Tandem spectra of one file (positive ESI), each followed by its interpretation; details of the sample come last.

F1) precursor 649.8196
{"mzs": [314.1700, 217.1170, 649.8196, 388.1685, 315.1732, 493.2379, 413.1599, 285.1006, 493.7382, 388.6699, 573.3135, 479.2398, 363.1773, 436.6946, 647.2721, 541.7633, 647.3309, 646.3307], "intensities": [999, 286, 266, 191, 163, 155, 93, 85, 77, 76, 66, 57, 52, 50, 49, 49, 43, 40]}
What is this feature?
Unknown. Elutes at 3.6 min.

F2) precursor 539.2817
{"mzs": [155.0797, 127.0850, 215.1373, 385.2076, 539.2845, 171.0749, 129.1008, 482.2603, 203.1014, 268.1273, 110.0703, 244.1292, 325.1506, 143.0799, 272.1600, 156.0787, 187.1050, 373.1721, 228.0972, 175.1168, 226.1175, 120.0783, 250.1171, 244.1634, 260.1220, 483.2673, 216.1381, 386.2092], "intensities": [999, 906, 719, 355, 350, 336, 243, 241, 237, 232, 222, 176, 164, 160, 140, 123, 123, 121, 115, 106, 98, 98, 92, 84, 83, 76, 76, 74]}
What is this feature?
Ion C24H39N6O8+, likely [M+H]+ of C24H38N6O8; structure open. Class: Polypeptides. Elutes at 3.7 min.
Peak assignments: 110.0703 = C5H8N3+ | 127.0850 = C6H11N2O+ | 129.1008 = C6H13N2O+ | 143.0799 = C6H11N2O2+ | 155.0797 = C7H11N2O2+ | 156.0787 = C11H10N+ | 171.0749 = C7H11N2O3+ | 175.1168 = C6H15N4O2+ | 215.1373 = C10H19N2O3+ | 226.1175 = C10H16N3O3+ | 244.1634 = C11H22N3O3+ | 250.1171 = C12H16N3O3+ | 260.1220 = C10H18N3O5+ | 268.1273 = C12H18N3O4+ | 325.1506 = C16H23NO6+• | 373.1721 = C20H25N2O5+
Structure candidates for C24H38N6O8 [M+H]+, most likely first: CC(C)C(NC(=O)C1CCCN1C(=O)CNC(=O)C1CC(O)CN1C(=O)C1CCCN1C(=O)CN)C(=O)O (in silico) 0.21 | other 0.79

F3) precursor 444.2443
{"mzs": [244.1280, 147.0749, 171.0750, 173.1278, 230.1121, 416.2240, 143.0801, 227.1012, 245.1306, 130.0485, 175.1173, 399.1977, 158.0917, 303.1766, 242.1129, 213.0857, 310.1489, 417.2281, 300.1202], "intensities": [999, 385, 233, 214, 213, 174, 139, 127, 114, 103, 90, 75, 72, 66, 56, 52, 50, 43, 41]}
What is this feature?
Ion C19H34N5O7+, likely [M+H]+ of C19H33N5O7; structure open. Elutes at 3.5 min.
Peak assignments: 130.0485 = C5H8NO3+ | 143.0801 = C6H11N2O2+ | 147.0749 = C5H11N2O3+ | 158.0917 = C6H12N3O2+ | 171.0750 = C7H11N2O3+ | 173.1278 = C8H17N2O2+ | 175.1173 = C6H15N4O2+ | 213.0857 = C9H13N2O4+ | 227.1012 = C10H15N2O4+ | 230.1121 = C9H16N3O4+ | 244.1280 = C10H18N3O4+ | 300.1202 = C17H18NO4+ | 303.1766 = C15H27O6+ | 310.1489 = C13H20N5O4+ | 416.2240 = C18H32N4O7+•

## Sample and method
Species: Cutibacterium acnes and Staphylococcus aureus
Acquired on: maXis
Method: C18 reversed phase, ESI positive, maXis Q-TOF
Strain: KPA171202 and JE2
Medium: BHI liquid medium
Treatment: coculture
Material: culture supernatant XAD16 extract
Setting: anaerobic culture
Dataset: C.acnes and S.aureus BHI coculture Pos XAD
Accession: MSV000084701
